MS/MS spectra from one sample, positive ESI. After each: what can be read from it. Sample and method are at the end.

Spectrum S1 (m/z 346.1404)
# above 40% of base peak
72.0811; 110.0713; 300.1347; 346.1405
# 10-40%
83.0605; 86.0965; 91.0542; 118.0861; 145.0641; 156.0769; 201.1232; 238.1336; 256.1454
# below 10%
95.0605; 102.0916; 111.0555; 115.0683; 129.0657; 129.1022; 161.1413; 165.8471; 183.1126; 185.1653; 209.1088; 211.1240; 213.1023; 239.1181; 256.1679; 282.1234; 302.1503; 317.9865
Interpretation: Likely formula C17H19N3O5 ([M+H]+, ion C17H20N3O5+). Class: Carboxylic acids and derivatives. Estimated probability 0.91. RT 0.8 min.
Peak formulas, by exact mass: 346.1405 precursor; 302.1503 C16H20N3O3+; 300.1347 C16H18N3O3+; 282.1234 C16H16N3O2+; 256.1454 C15H18N3O+; 239.1181 C15H15N2O+; 238.1336 C15H16N3+; 213.1023 C13H13N2O+; 211.1240 C14H15N2+; 183.1126 C9H15N2O2+; 156.0769 C6H10N3O2+; 145.0641 C10H9O+; 129.1022 C6H13N2O+; 129.0657 C5H9N2O2+; 118.0861 C5H12NO2+; 111.0555 C5H7N2O+; 110.0713 C5H8N3+; 102.0916 C5H12NO+; 95.0605 C5H7N2+; 91.0542 C7H7+; 86.0965 C5H12N+; 83.0605 C4H7N2+; 72.0811 C4H10N+

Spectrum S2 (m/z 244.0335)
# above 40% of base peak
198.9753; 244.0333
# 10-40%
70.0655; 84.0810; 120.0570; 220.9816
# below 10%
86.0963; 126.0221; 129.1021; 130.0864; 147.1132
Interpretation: Likely formula C10H14BrNO ([M+H]+, ion C10H15BrNO+). Estimated probability 0.93. RT 1.1 min.
Structure candidates for C10H14BrNO [M+H]+, most likely first: 12% 2-bromo-4-[2-(dimethylamino)ethyl]phenol, CN(C)CCc1ccc(O)c(Br)c1 (in silico); 88% something else
Peak formulas, by exact mass: 244.0333 precursor; 198.9753 C8H8BrO+; 120.0570 C8H8O+•; 84.0810 C5H10N+; 70.0655 C4H8N+

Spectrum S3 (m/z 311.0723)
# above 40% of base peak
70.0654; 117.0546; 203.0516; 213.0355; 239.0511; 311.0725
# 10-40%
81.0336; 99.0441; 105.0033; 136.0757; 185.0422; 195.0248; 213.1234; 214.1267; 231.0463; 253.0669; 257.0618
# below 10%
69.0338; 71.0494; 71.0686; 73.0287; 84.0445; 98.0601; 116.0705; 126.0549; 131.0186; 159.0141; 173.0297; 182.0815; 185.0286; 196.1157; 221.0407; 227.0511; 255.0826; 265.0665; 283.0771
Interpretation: Formula only (level 4): C9H14N2O10, [M+H]+. RT 0.5 min.
Peak formulas, by exact mass: 311.0725 precursor; 283.0771 C8H15N2O9+; 265.0665 C8H13N2O8+; 257.0618 C6H13N2O9+; 255.0826 C7H15N2O8+; 253.0669 C7H13N2O8+; 239.0511 C6H11N2O8+; 231.0463 C4H11N2O9+; 227.0511 C5H11N2O8+; 221.0407 C6H9N2O7+; 213.0355 C4H9N2O8+; 203.0516 C3H11N2O8+; 195.0248 C4H7N2O7+; 185.0286 C4H9O8+; 173.0297 C3H9O8+; 159.0141 C2H7O8+; 136.0757 C8H10NO+; 126.0549 C6H8NO2+; 117.0546 C5H9O3+; 116.0705 C5H10NO2+; 99.0441 C5H7O2+; 98.0601 C5H8NO+; 84.0445 C4H6NO+; 81.0336 C5H5O+; 73.0287 C3H5O2+; 71.0494 C4H7O+; 70.0654 C4H8N+; 69.0338 C4H5O+

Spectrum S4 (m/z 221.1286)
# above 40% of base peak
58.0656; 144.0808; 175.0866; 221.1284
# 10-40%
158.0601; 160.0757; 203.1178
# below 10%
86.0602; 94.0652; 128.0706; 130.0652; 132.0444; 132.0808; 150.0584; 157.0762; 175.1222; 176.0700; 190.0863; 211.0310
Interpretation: Composition C12H17N2O2+; not identified further. Estimated probability 0.97. RT 0.5 min.
Peak formulas, by exact mass: 221.1284 precursor; 203.1178 C12H15N2O+; 175.1222 C11H15N2+; 175.0866 C10H11N2O+; 160.0757 C10H10NO+; 158.0601 C10H8NO+; 157.0762 C10H9N2+; 144.0808 C10H10N+; 132.0808 C9H10N+; 130.0652 C9H8N+; 86.0602 C4H8NO+; 58.0656 C3H8N+

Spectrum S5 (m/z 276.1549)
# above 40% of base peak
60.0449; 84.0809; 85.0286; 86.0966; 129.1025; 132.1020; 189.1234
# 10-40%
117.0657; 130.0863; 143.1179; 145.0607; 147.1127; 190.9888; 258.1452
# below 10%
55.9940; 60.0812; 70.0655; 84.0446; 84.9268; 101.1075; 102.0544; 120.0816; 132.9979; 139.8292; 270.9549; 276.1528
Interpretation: Likely formula C11H21N3O5 ([M+H]+, ion C11H22N3O5+). Class: Carboxylic acids and derivatives. Estimated probability 0.95. RT 0.7 min.
Structure candidates for C11H21N3O5 [M+H]+, most likely first: 45% Ser-Gly-Leu, CC(C)CC(NC(=O)CNC(=O)C(N)CO)C(=O)O; 5% Ser-Gly-Ile, CCC(C)C(NC(=O)CNC(=O)C(N)CO)C(=O)O; 50% something else
Peak formulas, by exact mass: 276.1528 precursor; 258.1452 C11H20N3O4+; 189.1234 C8H17N2O3+; 147.1127 C6H15N2O2+; 145.0607 C5H9N2O3+; 143.1179 C7H15N2O+; 132.1020 C6H14NO2+; 130.0863 C6H12NO2+; 129.1025 C6H13N2O+; 120.0816 C8H10N+; 117.0657 C4H9N2O2+; 102.0544 C4H8NO2+; 101.1075 C5H13N2+; 86.0966 C5H12N+; 85.0286 C4H5O2+; 84.0809 C5H10N+; 84.0446 C4H6NO+; 70.0655 C4H8N+; 60.0812 C3H10N+; 60.0449 C2H6NO+

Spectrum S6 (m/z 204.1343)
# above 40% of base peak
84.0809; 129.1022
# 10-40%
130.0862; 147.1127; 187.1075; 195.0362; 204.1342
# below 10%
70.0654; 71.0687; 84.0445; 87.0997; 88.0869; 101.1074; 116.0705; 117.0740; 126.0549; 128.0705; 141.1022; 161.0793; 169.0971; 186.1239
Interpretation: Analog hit: N2-Formyl Lysine | NCCCCC(NC=O)C(=O)O | [M+H]+ | delta +29.0265 | +CH3N. 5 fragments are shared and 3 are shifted. Ion C8H18N3O3+, neutral C8H17N3O3. Treat the relationship as a lead only. RT 0.4 min.
Peak formulas, by exact mass: 204.1342 precursor; 187.1075 C8H15N2O3+; 186.1239 C8H16N3O2+; 169.0971 C8H13N2O2+; 147.1127 C6H15N2O2+; 141.1022 C7H13N2O+; 130.0862 C6H12NO2+; 129.1022 C6H13N2O+; 101.1074 C5H13N2+; 84.0809 C5H10N+

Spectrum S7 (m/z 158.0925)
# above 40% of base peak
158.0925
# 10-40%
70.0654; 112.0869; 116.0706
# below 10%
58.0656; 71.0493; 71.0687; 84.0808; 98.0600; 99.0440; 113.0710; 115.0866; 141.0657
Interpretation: Composition C6H12N3O2+; not identified further. Class: Carboxylic acids and derivatives. May be an in-source fragment. Estimated probability 1.00. RT 0.3 min.
Peak formulas, by exact mass: 158.0925 precursor; 141.0657 C6H9N2O2+; 116.0706 C5H10NO2+; 115.0866 C5H11N2O+; 113.0710 C5H9N2O+; 112.0869 C5H10N3+; 70.0654 C4H8N+

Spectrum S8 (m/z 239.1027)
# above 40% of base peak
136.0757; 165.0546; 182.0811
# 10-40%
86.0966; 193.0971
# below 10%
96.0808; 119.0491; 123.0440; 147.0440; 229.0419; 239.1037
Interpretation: [M+H]+, C11H14N2O4, NCC(O)=NC(Cc1ccc(O)cc1)C(=O)O, Gly-Tyr [level 2] No standard was run, so an isomer is possible. Belongs to Carboxylic acids and derivatives. RT 0.5 min.
Peak formulas, by exact mass: 239.1037 precursor; 193.0971 C10H13N2O2+; 182.0811 C9H12NO3+; 165.0546 C9H9O3+ (piece *C(Cc1ccc(O)cc1)C(=O)O); 147.0440 C9H7O2+; 136.0757 C8H10NO+ tyrosine immonium; 123.0440 C7H7O2+; 119.0491 C8H7O+

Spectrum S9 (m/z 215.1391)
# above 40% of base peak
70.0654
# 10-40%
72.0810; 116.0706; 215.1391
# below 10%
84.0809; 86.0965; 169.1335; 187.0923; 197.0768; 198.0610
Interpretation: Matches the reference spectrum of H-Pro-Val-OH. Formula C10H18N2O3, ion [M+H]+, structure CC(C)C(NC(=O)C1CCCN1)C(=O)O. Isomers are not excluded. Compound class: Carboxylic acids and derivatives. RT 0.4 min.
Peak formulas, by exact mass: 215.1391 precursor; 169.1335 C9H17N2O+; 116.0706 C5H10NO2+ (piece *NC(C(=O)O)C(C)C); 86.0965 C5H12N+; 84.0809 C5H10N+; 72.0810 C4H10N+ valine immonium; 70.0654 C4H8N+ pyrrolinium (proline/pyrrolidine immonium)

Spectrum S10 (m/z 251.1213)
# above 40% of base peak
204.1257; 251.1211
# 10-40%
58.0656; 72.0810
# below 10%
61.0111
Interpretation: Level 4: C13H18N2OS | [M+H]+. RT 0.6 min.
Peak formulas, by exact mass: 251.1211 precursor; 204.1257 C12H16N2O+•; 72.0810 C4H10N+; 58.0656 C3H8N+

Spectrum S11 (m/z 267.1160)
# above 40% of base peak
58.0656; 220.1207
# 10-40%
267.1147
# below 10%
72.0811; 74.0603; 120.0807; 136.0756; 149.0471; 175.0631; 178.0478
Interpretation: Ion C13H19N2O2S+; neutral C13H18N2O2S, RDBE 6; structure open. RT 1.4 min.
Peak formulas, by exact mass: 267.1147 precursor; 220.1207 C12H16N2O2+•; 120.0807 C8H10N+; 74.0603 C3H8NO+; 72.0811 C4H10N+; 58.0656 C3H8N+

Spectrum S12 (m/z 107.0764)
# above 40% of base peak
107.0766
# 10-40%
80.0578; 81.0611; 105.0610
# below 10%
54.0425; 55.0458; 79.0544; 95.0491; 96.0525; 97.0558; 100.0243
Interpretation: Not annotated. RT 0.7 min.

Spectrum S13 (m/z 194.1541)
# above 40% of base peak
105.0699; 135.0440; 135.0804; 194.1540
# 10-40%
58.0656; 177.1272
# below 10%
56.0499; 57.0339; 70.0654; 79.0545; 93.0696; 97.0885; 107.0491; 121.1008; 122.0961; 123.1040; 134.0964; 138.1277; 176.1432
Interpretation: Composition C12H20NO+; not identified further. Estimated probability 0.95. RT 1.5 min.
Structure candidates for C12H19NO [M+H]+, most likely first: 13% CCC(=O)C1=CCCCN2CCCC12 (in silico); 4% CCC(=O)C1=CCCC2NC1CC2C (in silico); 83% something else
Peak formulas, by exact mass: 194.1540 precursor; 177.1272 C12H17O+; 176.1432 C12H18N+; 135.0804 C9H11O+; 134.0964 C9H12N+; 121.1008 C9H13+; 107.0491 C7H7O+; 105.0699 C8H9+; 58.0656 C3H8N+; 57.0339 C3H5O+

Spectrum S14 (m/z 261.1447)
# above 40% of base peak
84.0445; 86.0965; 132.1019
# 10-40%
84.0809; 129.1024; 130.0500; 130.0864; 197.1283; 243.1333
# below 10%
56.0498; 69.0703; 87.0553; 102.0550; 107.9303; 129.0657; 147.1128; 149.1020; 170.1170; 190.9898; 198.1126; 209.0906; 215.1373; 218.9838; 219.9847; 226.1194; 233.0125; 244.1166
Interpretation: Likely formula C11H20N2O5 ([M+H]+, ion C11H21N2O5+). Class: Carboxylic acids and derivatives. Estimated probability 0.96. RT 0.8 min.
Structure candidates for C11H20N2O5 [M+H]+, most likely first: 19% Glu-Leu, CC(C)CC(NC(=O)C(N)CCC(=O)O)C(=O)O; 10% glutamylisoleucine, CCC(C)C(NC(=O)C(N)CCC(=O)O)C(=O)O; 71% something else
Peak formulas, by exact mass: 243.1333 C11H19N2O4+; 198.1126 C10H16NO3+; 197.1283 C10H17N2O2+; 147.1128 C6H15N2O2+; 132.1019 C6H14NO2+; 130.0864 C6H12NO2+; 130.0500 C5H8NO3+; 129.1024 C6H13N2O+; 129.0657 C5H9N2O2+; 102.0550 C4H8NO2+; 86.0965 C5H12N+; 84.0809 C5H10N+; 84.0445 C4H6NO+

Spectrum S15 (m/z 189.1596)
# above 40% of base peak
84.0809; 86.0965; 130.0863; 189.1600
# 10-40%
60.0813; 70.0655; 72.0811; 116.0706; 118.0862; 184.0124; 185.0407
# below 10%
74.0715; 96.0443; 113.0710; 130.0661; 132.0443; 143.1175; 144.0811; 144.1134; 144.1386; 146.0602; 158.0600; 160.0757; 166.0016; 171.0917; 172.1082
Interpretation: Level 3: C9H20N2O2 | [M+H]+ | Nepsilon,nepsilon,nepsilon-trimethyllysine or isomer | C[N+](C)(C)CCCCC(N)C(=O)[O-]. Compound class: Organic acids and derivatives / Carboxylic acids and derivatives. RT 0.5 min.
Peak formulas, by exact mass: 189.1600 precursor; 144.1386 C8H18NO+; 130.0863 C6H12NO2+; 86.0965 C5H12N+; 84.0809 C5H10N+; 60.0813 C3H10N+

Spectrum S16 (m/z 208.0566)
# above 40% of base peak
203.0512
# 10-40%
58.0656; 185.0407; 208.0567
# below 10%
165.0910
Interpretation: No confident match or formula. RT 0.5 min.

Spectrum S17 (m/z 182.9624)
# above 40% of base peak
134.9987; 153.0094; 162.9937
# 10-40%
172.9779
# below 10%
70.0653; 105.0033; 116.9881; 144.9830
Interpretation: Unknown. RT 0.7 min.

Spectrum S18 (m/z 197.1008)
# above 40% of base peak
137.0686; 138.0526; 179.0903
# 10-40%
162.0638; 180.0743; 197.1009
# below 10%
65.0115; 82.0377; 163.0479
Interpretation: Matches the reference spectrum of Arginine. Formula C6H14N4O2, ion [M+Na]+, structure NC(N)=NCCCC(N)C(=O)O. No standard was run, so an isomer is possible. Compound class: Organic acids and derivatives / Carboxylic acids and derivatives. RT 0.3 min.
Peak formulas, by exact mass: 197.1009 precursor; 180.0743 C6H11N3NaO2+; 179.0903 C6H12N4NaO+; 138.0526 C5H9NNaO2+; 137.0686 C5H10N2NaO+

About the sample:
Source given for the study: environmental samples
Acquired on: Q Exactive
Study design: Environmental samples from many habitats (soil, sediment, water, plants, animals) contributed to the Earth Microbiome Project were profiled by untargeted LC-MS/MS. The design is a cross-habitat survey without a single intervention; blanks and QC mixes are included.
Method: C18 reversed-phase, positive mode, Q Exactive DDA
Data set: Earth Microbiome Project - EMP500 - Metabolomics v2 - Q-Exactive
